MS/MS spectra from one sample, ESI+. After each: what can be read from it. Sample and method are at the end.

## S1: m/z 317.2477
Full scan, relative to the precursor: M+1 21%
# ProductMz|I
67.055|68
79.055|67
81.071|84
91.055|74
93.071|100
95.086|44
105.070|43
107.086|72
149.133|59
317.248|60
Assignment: Ion formula C21H33O2+; adduct and structure open. Estimated probability 1.00. Retention 342 s. Collision energy 60.
Fragment ions: 67.055 C5H7+; 79.055 C6H7+; 81.071 C6H9+; 91.055 C7H7+; 93.071 C7H9+; 95.086 C7H11+; 105.070 C8H9+; 107.086 C8H11+; 149.133 C11H17+ loss of C10H16O2; 317.248 C21H33O2+ (precursor)

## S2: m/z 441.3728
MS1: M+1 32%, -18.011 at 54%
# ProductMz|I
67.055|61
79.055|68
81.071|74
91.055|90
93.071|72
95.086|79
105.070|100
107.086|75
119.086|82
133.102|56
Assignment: Likely formula C30H48O2 ([M+H]+, ion C30H49O2+). Likely class: Prenol lipids. Estimated probability 0.81. Retention 342 s. Collision energy 60.
Structure candidates for C30H48O2 [M+H]+, most likely first: Soyaspongenol C, CC1(C)C=CC2(C)CCC3(C)C(=CCC4C5(C)CCC(O)C(C)(CO)C5CCC43C)C2C1: 0.08; betulone, C=C(C)C1CCC2(CO)CCC3(C)C(CCC4C5(C)CCC(=O)C(C)(C)C5CCC43C)C12: 0.08; allobetulone, CC1(C)CCC23CCC4(C)C(CCC5C6(C)CCC(=O)C(C)(C)C6CCC54C)C2C1OC3: 0.06; something else: 0.78
Fragment ions: 67.055 C5H7+; 79.055 C6H7+; 81.071 C6H9+; 91.055 C7H7+; 93.071 C7H9+; 95.086 C7H11+; 105.070 C8H9+; 107.086 C8H11+; 119.086 C9H11+; 133.102 C10H13+

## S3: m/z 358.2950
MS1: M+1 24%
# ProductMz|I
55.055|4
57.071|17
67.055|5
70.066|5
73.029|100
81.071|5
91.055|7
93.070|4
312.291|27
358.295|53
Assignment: Tentative composition C20H40NO4+. This ion alone may not settle the call. Estimated probability 0.55. Retention 361 s. Collision energy 60.
Fragment ions: 55.055 C4H7+; 57.071 C4H9+; 67.055 C5H7+; 70.066 C4H8N+; 73.029 C3H5O2+; 81.071 C6H9+; 91.055 C7H7+; 312.291 C19H38NO2+ loss of CH2O2; 358.295 C20H40NO4+ (precursor)

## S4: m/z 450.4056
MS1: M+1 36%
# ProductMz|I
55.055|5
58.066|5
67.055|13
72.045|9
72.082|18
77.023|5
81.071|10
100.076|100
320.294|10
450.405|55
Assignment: Likely formula C27H51N3O2 ([M+H]+, ion C27H52N3O2+). Estimated probability 0.91. Retention 331 s. Collision energy 60.
Structure candidates for C27H51N3O2 [M+H]+, most likely first: CCCCCC=CCC=CCCCCCCCC(=O)NCCCCNCCCNC(C)=O (in silico): 0.17; something else: 0.83
Fragment ions: 55.055 C4H7+; 58.066 C3H8N+; 67.055 C5H7+; 72.045 C3H6NO+; 72.082 C4H10N+; 81.071 C6H9+; 100.076 C5H10NO+; 450.405 C27H52N3O2+ (precursor)

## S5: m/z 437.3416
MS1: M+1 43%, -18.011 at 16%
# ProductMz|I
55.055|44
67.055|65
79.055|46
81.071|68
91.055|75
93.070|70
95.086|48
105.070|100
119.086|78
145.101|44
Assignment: Ion formula C30H45O2+; adduct and structure open. Estimated probability 1.00. Retention 374 s. Collision energy 60.
Fragment ions: 55.055 C4H7+; 67.055 C5H7+; 79.055 C6H7+; 81.071 C6H9+; 91.055 C7H7+; 93.070 C7H9+; 95.086 C7H11+; 105.070 C8H9+; 119.086 C9H11+; 145.101 C11H13+

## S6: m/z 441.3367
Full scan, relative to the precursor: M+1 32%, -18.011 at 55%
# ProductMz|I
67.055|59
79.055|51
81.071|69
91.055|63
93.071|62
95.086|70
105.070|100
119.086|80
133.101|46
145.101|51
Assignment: Ion formula C29H45O3+; adduct and structure open. Estimated probability 1.00. Retention 370 s. Collision energy 60.
Fragment ions: 67.055 C5H7+; 79.055 C6H7+; 81.071 C6H9+; 91.055 C7H7+; 93.071 C7H9+; 95.086 C7H11+; 105.070 C8H9+; 119.086 C9H11+; 133.101 C10H13+; 145.101 C11H13+

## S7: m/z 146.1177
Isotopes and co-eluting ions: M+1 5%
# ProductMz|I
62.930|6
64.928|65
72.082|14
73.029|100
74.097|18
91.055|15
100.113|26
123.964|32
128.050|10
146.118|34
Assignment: Ion formula C7H16NO2+; adduct and structure open. Estimated probability 1.00. Retention 350 s. Collision energy 60.
Fragment ions: 72.082 C4H10N+ loss of C3H6O2; 73.029 C3H5O2+ loss of C4H11N; 74.097 C4H12N+ loss of C3H4O2; 100.113 C6H14N+ loss of CH2O2; 146.118 C7H16NO2+ (precursor)

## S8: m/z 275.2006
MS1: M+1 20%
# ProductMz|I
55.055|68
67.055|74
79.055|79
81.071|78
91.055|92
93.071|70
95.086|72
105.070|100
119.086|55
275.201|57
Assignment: Ion formula C18H27O2+; adduct and structure open. Estimated probability 1.00. Retention 312 s. Collision energy 60.
Fragment ions: 55.055 C4H7+; 67.055 C5H7+; 79.055 C6H7+ loss of C12H20O2; 81.071 C6H9+ loss of C12H18O2; 91.055 C7H7+ loss of C11H20O2; 93.071 C7H9+ loss of C11H18O2; 95.086 C7H11+ loss of C11H16O2; 105.070 C8H9+ loss of C10H18O2; 119.086 C9H11+ loss of C9H16O2; 275.201 C18H27O2+ (precursor)

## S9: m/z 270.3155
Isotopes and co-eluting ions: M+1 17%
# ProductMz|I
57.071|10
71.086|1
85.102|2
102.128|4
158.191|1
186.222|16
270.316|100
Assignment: Ion formula C18H40N+; adduct and structure open. Likely class: Organonitrogen compounds. Estimated probability 1.00. Retention 313 s. Collision energy 60.
Fragment ions: 57.071 C4H9+; 71.086 C5H11+ loss of C13H29N; 85.102 C6H13+ loss of C12H27N; 102.128 C6H16N+ loss of C12H24; 158.191 C10H24N+ loss of C8H16; 186.222 C12H28N+ loss of C6H12; 270.316 C18H40N+ (precursor)

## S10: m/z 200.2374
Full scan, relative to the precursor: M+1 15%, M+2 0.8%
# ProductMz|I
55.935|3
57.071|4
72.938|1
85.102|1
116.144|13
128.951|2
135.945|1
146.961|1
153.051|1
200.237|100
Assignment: Ion formula C13H30N+; adduct and structure open. Estimated probability 1.00. Retention 316 s. Collision energy 60.
Fragment ions: 57.071 C4H9+ loss of C9H21N; 85.102 C6H13+ loss of C7H17N; 116.144 C7H18N+ loss of C6H12; 200.237 C13H30N+ (precursor)

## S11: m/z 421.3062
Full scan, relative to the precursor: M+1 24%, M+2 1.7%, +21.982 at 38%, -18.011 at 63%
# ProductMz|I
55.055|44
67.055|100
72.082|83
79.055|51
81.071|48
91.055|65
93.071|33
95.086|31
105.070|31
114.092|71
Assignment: Likely formula C24H40N2O4 ([M+H]+, ion C24H41N2O4+). Estimated probability 0.74. Retention 337 s. Collision energy 60.
Fragment ions: 55.055 C4H7+; 67.055 C5H7+; 72.082 C4H10N+; 79.055 C6H7+; 81.071 C6H9+; 91.055 C7H7+; 93.071 C7H9+; 95.086 C7H11+; 105.070 C8H9+; 114.092 C6H12NO+

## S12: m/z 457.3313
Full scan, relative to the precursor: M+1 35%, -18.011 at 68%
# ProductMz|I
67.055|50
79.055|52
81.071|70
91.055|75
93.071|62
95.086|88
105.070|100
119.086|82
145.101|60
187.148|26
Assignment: Likely formula C29H44O4 ([M+H]+, ion C29H45O4+). Estimated probability 0.87. Retention 350 s. Collision energy 60.
Structure candidates for C29H44O4 [M+H]+, most likely first: 30-Norhederagenin, C=C1CCC2(C(=O)O)CCC3(C)C(=CCC4C5(C)CCC(O)C(C)(CO)C5CCC43C)C2C1: 0.09; CC1=C2C3=CCC4C5(C)CC(O)C(O)C(C)C5CCC4(C)C3(C)CCC2(C(=O)O)CCC1C: 0.04; something else: 0.87
Fragment ions: 67.055 C5H7+; 79.055 C6H7+; 81.071 C6H9+; 91.055 C7H7+; 93.071 C7H9+; 95.086 C7H11+; 105.070 C8H9+; 119.086 C9H11+; 145.101 C11H13+

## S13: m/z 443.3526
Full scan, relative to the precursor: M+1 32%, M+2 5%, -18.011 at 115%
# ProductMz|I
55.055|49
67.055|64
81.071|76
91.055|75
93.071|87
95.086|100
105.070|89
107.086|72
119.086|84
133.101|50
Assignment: Ion formula C29H47O3+; adduct and structure open. Estimated probability 1.00. Retention 381 s. Collision energy 60.
Fragment ions: 55.055 C4H7+; 67.055 C5H7+; 81.071 C6H9+; 91.055 C7H7+; 93.071 C7H9+; 95.086 C7H11+; 105.070 C8H9+; 107.086 C8H11+; 119.086 C9H11+; 133.101 C10H13+

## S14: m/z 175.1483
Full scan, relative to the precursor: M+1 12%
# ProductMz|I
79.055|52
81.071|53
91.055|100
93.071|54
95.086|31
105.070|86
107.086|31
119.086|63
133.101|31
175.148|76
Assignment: Ion formula C13H19+; adduct and structure open. Estimated probability 1.00. Retention 314 s. Collision energy 60.
Fragment ions: 79.055 C6H7+ loss of C7H12; 81.071 C6H9+ loss of C7H10; 91.055 C7H7+ loss of C6H12; 93.071 C7H9+ loss of C6H10; 95.086 C7H11+ loss of C6H8; 105.070 C8H9+ loss of C5H10; 107.086 C8H11+ loss of C5H8; 119.086 C9H11+ loss of C4H8; 133.101 C10H13+ loss of C3H6; 175.148 C13H19+ (precursor)

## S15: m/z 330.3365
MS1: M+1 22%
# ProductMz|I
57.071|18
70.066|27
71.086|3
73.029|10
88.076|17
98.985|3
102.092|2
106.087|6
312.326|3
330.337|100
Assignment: Ion formula C20H44NO2+; adduct and structure open. Estimated probability 1.00. Retention 364 s. Collision energy 60.
Fragment ions: 57.071 C4H9+; 71.086 C5H11+; 73.029 C3H5O2+; 330.337 C20H44NO2+ (precursor)

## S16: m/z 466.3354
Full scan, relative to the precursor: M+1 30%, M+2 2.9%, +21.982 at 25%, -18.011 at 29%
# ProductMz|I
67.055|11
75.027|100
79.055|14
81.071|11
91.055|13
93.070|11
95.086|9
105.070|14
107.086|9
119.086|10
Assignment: Ion formula C27H48NO3S+; adduct and structure open. Estimated probability 0.97. Retention 346 s. Collision energy 60.
Fragment ions: 67.055 C5H7+; 75.027 C3H7S+; 79.055 C6H7+; 81.071 C6H9+; 91.055 C7H7+; 93.070 C7H9+; 95.086 C7H11+; 105.070 C8H9+; 107.086 C8H11+; 119.086 C9H11+

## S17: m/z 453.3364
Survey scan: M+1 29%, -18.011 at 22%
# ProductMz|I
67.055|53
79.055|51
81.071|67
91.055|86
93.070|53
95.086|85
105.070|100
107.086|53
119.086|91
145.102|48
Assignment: Ion formula C30H45O3+; adduct and structure open. Estimated probability 1.00. Retention 351 s. Collision energy 60.
Fragment ions: 67.055 C5H7+; 79.055 C6H7+; 81.071 C6H9+; 91.055 C7H7+; 93.070 C7H9+; 95.086 C7H11+; 105.070 C8H9+; 107.086 C8H11+; 119.086 C9H11+; 145.102 C11H13+

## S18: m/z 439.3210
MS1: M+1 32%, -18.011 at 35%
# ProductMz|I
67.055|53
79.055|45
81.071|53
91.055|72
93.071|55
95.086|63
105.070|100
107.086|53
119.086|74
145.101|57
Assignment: Ion formula C29H43O3+; adduct and structure open. Estimated probability 1.00. Retention 346 s. Collision energy 60.
Fragment ions: 67.055 C5H7+; 79.055 C6H7+; 81.071 C6H9+; 91.055 C7H7+; 93.071 C7H9+; 95.086 C7H11+; 105.070 C8H9+; 107.086 C8H11+; 119.086 C9H11+; 145.101 C11H13+

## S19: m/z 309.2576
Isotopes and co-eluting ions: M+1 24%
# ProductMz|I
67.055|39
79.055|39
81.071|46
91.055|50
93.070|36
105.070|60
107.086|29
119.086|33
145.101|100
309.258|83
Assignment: Ion formula C23H33+; adduct and structure open. This ion alone may not settle the call. Estimated probability 0.95. Retention 357 s. Collision energy 60.
Fragment ions: 67.055 C5H7+; 79.055 C6H7+; 81.071 C6H9+; 91.055 C7H7+; 93.070 C7H9+; 105.070 C8H9+; 107.086 C8H11+; 119.086 C9H11+ loss of C14H22; 145.101 C11H13+ loss of C12H20; 309.258 C23H33+ (precursor)

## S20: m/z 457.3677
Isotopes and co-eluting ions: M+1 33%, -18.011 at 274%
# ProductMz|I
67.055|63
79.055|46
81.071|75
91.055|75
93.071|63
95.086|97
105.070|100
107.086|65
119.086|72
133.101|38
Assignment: Likely formula C30H48O3 ([M+H]+, ion C30H49O3+). Estimated probability 0.95. Retention 357 s. Collision energy 60.
Fragment ions: 67.055 C5H7+; 79.055 C6H7+; 81.071 C6H9+; 91.055 C7H7+; 93.071 C7H9+; 95.086 C7H11+; 105.070 C8H9+; 107.086 C8H11+; 119.086 C9H11+; 133.101 C10H13+

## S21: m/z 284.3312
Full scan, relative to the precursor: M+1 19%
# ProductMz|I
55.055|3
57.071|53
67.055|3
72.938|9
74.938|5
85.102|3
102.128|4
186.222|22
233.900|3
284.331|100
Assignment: Ion formula C19H42N+; adduct and structure open. Likely class: Organonitrogen compounds. Estimated probability 0.99. Retention 335 s. Collision energy 60.
Fragment ions: 55.055 C4H7+; 57.071 C4H9+; 85.102 C6H13+ loss of C13H29N; 102.128 C6H16N+ loss of C13H26; 186.222 C12H28N+ loss of C7H14; 284.331 C19H42N+ (precursor)

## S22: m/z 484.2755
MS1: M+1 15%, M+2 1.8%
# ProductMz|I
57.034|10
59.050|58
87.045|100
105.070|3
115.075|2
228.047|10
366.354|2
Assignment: No annotation. Retention 340 s. Collision energy 60.

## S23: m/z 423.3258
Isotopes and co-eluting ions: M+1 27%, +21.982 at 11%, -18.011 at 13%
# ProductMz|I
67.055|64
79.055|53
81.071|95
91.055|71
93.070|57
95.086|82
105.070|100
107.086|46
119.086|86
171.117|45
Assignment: Ion formula C29H43O2+; adduct and structure open. Estimated probability 0.91. Retention 370 s. Collision energy 60.
Fragment ions: 67.055 C5H7+; 79.055 C6H7+; 81.071 C6H9+; 91.055 C7H7+; 93.070 C7H9+; 95.086 C7H11+; 105.070 C8H9+; 107.086 C8H11+; 119.086 C9H11+; 171.117 C13H15+

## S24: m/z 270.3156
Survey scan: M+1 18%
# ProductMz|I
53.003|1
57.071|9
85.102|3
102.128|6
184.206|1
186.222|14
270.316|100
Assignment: Ion formula C18H40N+; adduct and structure open. Likely class: Organonitrogen compounds. Estimated probability 1.00. Retention 335 s. Collision energy 60.
Fragment ions: 57.071 C4H9+; 85.102 C6H13+ loss of C12H27N; 102.128 C6H16N+ loss of C12H24; 184.206 C12H26N+ loss of C6H14; 186.222 C12H28N+ loss of C6H12; 270.316 C18H40N+ (precursor)

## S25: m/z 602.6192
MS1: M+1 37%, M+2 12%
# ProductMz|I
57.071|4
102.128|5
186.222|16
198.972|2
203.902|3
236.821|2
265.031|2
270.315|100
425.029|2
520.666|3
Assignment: No confident match or formula. Retention 322 s. Collision energy 60.

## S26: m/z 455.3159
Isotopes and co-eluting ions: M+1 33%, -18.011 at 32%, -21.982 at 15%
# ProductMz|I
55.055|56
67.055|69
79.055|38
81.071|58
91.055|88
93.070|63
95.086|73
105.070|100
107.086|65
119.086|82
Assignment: Ion formula C29H43O4+; adduct and structure open. Estimated probability 0.99. Retention 340 s. Collision energy 60.
Fragment ions: 55.055 C4H7+; 67.055 C5H7+; 79.055 C6H7+; 81.071 C6H9+; 91.055 C7H7+; 93.070 C7H9+; 95.086 C7H11+; 105.070 C8H9+; 107.086 C8H11+; 119.086 C9H11+

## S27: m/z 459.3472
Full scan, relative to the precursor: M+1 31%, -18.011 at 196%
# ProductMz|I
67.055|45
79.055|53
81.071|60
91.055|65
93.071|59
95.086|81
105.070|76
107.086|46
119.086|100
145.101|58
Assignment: Likely formula C29H46O4 ([M+H]+, ion C29H47O4+). Estimated probability 0.89. Retention 377 s. Collision energy 60.
Fragment ions: 67.055 C5H7+; 79.055 C6H7+; 81.071 C6H9+; 91.055 C7H7+; 93.071 C7H9+; 95.086 C7H11+; 105.070 C8H9+; 107.086 C8H11+; 119.086 C9H11+; 145.101 C11H13+

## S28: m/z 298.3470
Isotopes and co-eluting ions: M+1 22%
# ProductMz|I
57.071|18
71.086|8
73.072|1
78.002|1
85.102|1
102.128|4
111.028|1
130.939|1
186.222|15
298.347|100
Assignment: Ion formula C20H44N+; adduct and structure open. Estimated probability 1.00. Retention 357 s. Collision energy 60.
Fragment ions: 57.071 C4H9+; 71.086 C5H11+; 85.102 C6H13+; 102.128 C6H16N+ loss of C14H28; 186.222 C12H28N+ loss of C8H16; 298.347 C20H44N+ (precursor)

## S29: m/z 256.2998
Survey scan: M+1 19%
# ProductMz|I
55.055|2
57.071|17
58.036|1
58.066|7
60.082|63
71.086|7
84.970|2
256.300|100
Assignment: [M]+ of C17H38N: Trimethyltetradecylammonium, CCCCCCCCCCCCCC[N+](C)(C)C, or an isomer much like it. Likely class: Organonitrogen compounds. Estimated probability 0.94. Retention 349 s. Collision energy 60.
Structure candidates for C17H38N [M]+, most likely first: Trimethyltetradecylammonium, CCCCCCCCCCCCCC[N+](C)(C)C: 0.94; something else: 0.06
Fragment ions: 57.071 C4H9+ loss of C13H29N; 58.066 C3H8N+ loss of C14H30; 60.082 C3H10N+ loss of C14H28; 71.086 C5H11+ loss of C12H27N; 256.300 C17H38N+ (precursor)

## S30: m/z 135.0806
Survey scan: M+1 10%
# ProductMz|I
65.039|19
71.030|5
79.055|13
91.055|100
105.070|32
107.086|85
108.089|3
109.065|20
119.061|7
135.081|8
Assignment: Ion formula C9H11O+; adduct and structure open. Likely class: Benzene and substituted derivatives. Estimated probability 1.00. Retention 327 s. Collision energy 60.
Fragment ions: 65.039 C5H5+ loss of C4H6O; 79.055 C6H7+ loss of C3H4O; 91.055 C7H7+ loss of C2H4O; 105.070 C8H9+ loss of CH2O; 107.086 C8H11+ loss of CO; 109.065 C7H9O+ loss of C2H2; 135.081 C9H11O+ (precursor)

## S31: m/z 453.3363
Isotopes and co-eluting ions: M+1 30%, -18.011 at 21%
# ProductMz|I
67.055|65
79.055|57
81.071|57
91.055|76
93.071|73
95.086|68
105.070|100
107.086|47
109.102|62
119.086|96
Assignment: Ion formula C30H45O3+; adduct and structure open. Estimated probability 1.00. Retention 320 s. Collision energy 60.
Fragment ions: 67.055 C5H7+; 79.055 C6H7+; 81.071 C6H9+; 91.055 C7H7+; 93.071 C7H9+; 95.086 C7H11+; 105.070 C8H9+; 107.086 C8H11+; 109.102 C8H13+; 119.086 C9H11+

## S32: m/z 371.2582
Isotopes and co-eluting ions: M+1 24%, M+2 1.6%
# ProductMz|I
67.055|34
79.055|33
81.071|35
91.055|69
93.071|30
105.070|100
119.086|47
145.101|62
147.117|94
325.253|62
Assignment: Ion formula C24H35O3+; adduct and structure open. Likely class: Steroids and steroid derivatives. Estimated probability 1.00. Retention 366 s. Collision energy 60.
Fragment ions: 67.055 C5H7+; 79.055 C6H7+; 81.071 C6H9+; 91.055 C7H7+; 93.071 C7H9+; 105.070 C8H9+; 119.086 C9H11+; 145.101 C11H13+; 147.117 C11H15+

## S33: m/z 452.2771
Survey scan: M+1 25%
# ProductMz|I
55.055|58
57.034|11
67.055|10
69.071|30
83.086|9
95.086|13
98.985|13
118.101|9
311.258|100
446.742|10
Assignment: lysophosphatidylethanolamine; LPE 16:1; C21H42NO7P; [M+H]+. Double-bond position and branching are not determined. Retention 381 s. Collision energy 60.
Fragment ions: 55.055 C4H7+; 57.034 C3H5O+; 67.055 C5H7+; 69.071 C5H9+; 83.086 C6H11+; 95.086 C7H11+; 98.985 H4O4P+

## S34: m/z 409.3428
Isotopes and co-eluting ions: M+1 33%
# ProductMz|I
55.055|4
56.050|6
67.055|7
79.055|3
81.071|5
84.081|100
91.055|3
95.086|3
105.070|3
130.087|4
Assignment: Likely formula C24H44N2O3 ([M+H]+, ion C24H45N2O3+). Likely class: Carboxylic acids and derivatives. Estimated probability 0.99. Retention 361 s. Collision energy 60.
Fragment ions: 56.050 C3H6N+; 67.055 C5H7+; 81.071 C6H9+; 84.081 C5H10N+

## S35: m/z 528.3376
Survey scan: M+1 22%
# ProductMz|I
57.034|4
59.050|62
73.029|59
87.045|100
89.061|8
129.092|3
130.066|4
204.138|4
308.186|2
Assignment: Likely formula C24H46O11 ([M+NH4]+, ion C24H50NO11+). Estimated probability 0.96. Retention 359 s. Collision energy 60.
Fragment ions: 57.034 C3H5O+; 59.050 C3H7O+; 73.029 C3H5O2+; 87.045 C4H7O2+; 89.061 C4H9O2+

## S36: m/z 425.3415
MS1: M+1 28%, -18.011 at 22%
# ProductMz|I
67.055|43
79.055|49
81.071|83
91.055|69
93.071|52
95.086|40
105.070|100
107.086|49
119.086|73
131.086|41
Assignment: Ion formula C29H45O2+; adduct and structure open. Estimated probability 0.99. Retention 340 s. Collision energy 60.
Fragment ions: 67.055 C5H7+; 79.055 C6H7+; 81.071 C6H9+; 91.055 C7H7+; 93.071 C7H9+; 95.086 C7H11+; 105.070 C8H9+; 107.086 C8H11+; 119.086 C9H11+; 131.086 C10H11+

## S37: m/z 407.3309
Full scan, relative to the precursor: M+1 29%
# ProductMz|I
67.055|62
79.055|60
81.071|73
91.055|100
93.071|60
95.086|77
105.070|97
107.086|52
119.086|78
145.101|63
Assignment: Ion formula C29H43O+; adduct and structure open. Estimated probability 0.96. Retention 381 s. Collision energy 60.
Fragment ions: 67.055 C5H7+; 79.055 C6H7+; 81.071 C6H9+; 91.055 C7H7+; 93.071 C7H9+; 95.086 C7H11+; 105.070 C8H9+; 107.086 C8H11+; 119.086 C9H11+; 145.101 C11H13+

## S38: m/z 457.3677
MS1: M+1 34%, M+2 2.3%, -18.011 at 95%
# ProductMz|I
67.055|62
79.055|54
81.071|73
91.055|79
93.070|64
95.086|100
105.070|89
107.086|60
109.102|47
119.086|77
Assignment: Likely formula C30H48O3 ([M+H]+, ion C30H49O3+). Likely class: Prenol lipids. Estimated probability 0.95. Retention 324 s. Collision energy 60.
Fragment ions: 67.055 C5H7+; 79.055 C6H7+; 81.071 C6H9+; 91.055 C7H7+; 93.070 C7H9+; 95.086 C7H11+; 105.070 C8H9+; 107.086 C8H11+; 109.102 C8H13+; 119.086 C9H11+

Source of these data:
Species: Rattus norvegicus
Instrument: Thermo Q Exactive Orbitrap
Preparation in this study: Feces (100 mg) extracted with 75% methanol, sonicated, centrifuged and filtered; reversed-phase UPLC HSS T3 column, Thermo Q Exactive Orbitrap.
This injection: time: 2 weeks; material: feces; health: CCl4-induced liver fibrosis; treatment: normal saline (CCl4 model control); concentration: 0.90%
Data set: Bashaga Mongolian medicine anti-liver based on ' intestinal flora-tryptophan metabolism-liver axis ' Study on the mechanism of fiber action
